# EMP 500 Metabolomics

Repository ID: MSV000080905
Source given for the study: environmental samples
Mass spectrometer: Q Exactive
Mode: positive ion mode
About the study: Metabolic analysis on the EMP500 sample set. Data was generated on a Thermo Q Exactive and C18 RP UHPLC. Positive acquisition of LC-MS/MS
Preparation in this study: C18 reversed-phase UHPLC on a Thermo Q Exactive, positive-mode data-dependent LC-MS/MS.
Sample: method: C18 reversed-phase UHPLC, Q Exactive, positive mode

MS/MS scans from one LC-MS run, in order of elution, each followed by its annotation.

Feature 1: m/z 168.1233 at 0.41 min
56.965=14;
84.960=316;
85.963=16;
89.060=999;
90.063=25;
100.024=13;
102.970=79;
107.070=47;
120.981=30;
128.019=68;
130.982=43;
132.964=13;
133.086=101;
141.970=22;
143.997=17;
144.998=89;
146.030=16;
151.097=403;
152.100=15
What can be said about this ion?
Likely formula C6H14O4 ([M+NH4]+, ion C6H18NO4+). Likely class: Organooxygen compounds.
Candidates for C6H14O4 [M+NH4]+, with the chance of each: Triethylene glycol, OCCOCCOCCO, p=0.55 | none of these, p=0.45

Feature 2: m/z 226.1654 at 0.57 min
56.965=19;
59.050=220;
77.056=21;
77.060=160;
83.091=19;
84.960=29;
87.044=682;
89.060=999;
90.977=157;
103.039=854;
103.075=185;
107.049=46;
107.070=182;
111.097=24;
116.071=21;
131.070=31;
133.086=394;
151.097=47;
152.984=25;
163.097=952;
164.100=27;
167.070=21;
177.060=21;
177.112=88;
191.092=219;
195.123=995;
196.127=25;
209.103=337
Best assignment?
Likely formula C9H20O5 ([M+NH4]+, ion C9H24NO5+).
Candidates for C9H20O5 [M+NH4]+, with the chance of each: COCCOCCOCCOCCO, p=0.27 | 1,1-dimethoxy-2-[2-(2-methoxyethoxy)ethoxy]ethane, COCCOCCOCC(OC)OC, p=0.14 | 3-[2-[2-(2-hydroxyethoxy)ethoxy]ethoxy]propan-1-ol, OCCCOCCOCCOCCO (in silico), p=0.03 | none of these, p=0.56

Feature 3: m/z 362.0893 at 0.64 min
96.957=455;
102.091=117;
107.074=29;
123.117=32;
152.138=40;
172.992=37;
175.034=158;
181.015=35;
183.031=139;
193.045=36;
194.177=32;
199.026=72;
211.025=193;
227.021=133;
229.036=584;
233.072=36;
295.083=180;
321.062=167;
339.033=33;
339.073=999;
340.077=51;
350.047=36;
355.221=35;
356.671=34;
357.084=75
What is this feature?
Not annotated.

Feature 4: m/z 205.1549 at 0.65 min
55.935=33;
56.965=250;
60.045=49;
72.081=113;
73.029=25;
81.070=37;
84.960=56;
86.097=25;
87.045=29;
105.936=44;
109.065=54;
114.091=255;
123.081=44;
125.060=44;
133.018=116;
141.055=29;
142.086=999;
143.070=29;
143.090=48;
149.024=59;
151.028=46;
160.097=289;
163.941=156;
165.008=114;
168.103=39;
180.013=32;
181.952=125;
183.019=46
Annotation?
The ion is C9H21N2O3+.

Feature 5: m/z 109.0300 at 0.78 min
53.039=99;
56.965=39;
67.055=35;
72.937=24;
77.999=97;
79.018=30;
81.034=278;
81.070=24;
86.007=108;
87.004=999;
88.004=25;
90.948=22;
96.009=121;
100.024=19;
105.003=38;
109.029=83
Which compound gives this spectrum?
Not annotated.
